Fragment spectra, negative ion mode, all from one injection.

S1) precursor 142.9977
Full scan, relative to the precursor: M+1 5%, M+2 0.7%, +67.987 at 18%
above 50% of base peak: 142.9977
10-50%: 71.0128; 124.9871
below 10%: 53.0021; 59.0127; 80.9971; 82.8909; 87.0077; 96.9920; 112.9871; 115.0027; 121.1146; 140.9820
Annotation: Assigned ions: 112.9871 C4HO4-, 71.0128 C3H3O2-, 53.0021 C3HO-. Ion formula C5H3O5-; adduct and structure open. RT = 8.0 min CE 30.

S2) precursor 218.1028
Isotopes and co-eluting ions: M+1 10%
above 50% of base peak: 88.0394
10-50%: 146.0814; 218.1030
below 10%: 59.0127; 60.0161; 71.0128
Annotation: Main product ions: 146.0814 C6H12NO3-, 88.0394 C3H6NO2-. Putatively pantothenic acid (C9H17NO5, [M-H]-): CC(C)(CO)C(O)C(=O)NCCC(=O)O. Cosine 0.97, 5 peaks. RT = 8.0 min CE 30.

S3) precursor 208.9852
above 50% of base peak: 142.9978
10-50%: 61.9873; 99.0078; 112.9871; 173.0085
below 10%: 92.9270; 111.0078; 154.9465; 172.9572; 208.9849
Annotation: Ion formula C6H6ClO6-; adduct and structure open. Another ion of the same compound would help confirm this. RT = 8.0 min CE 30.

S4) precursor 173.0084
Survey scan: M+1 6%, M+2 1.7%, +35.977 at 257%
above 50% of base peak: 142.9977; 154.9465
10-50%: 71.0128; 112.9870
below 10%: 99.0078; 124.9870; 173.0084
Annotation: Assigned ions: 142.9977 C5H3O5-, 112.9870 C4HO4-, 99.0078 C4H3O3-, 71.0128 C3H3O2-. Ion formula C6H5O6-; adduct and structure open. RT = 8.0 min CE 30.

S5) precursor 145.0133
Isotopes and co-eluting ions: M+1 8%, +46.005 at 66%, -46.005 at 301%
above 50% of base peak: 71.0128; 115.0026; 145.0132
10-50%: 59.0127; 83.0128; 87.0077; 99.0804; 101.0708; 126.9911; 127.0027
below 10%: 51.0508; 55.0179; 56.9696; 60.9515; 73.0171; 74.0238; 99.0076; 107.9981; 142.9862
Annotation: Assigned ions: 127.0027 C5H3O4-, 115.0026 C4H3O4-, 87.0077 C3H3O3-, 83.0128 C4H3O2-, 71.0128 C3H3O2-, 59.0127 C2H3O2-. Level 3: related to the [M-H]- ion of Ascorbic acid, O=C1OC(C(O)CO)C(O)=C1O, with -CH2O (-30.0106 Da). Formula C5H6O5, [M-H]-. The link is tentative. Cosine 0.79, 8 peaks. RT = 8.0 min CE 30.

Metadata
Sample origin: Mus musculus
Instrument: Thermo Q Exactive HF-X Orbitrap
Study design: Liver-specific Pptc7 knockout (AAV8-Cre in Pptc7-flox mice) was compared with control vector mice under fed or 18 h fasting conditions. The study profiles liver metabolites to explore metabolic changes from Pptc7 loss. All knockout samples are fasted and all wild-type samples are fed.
Genotype: wild type
Material: Liver
Method: HILIC negative mode
Treatment: fed (control)
Extract: acetonitrile/methanol/water 4/4/2
Title: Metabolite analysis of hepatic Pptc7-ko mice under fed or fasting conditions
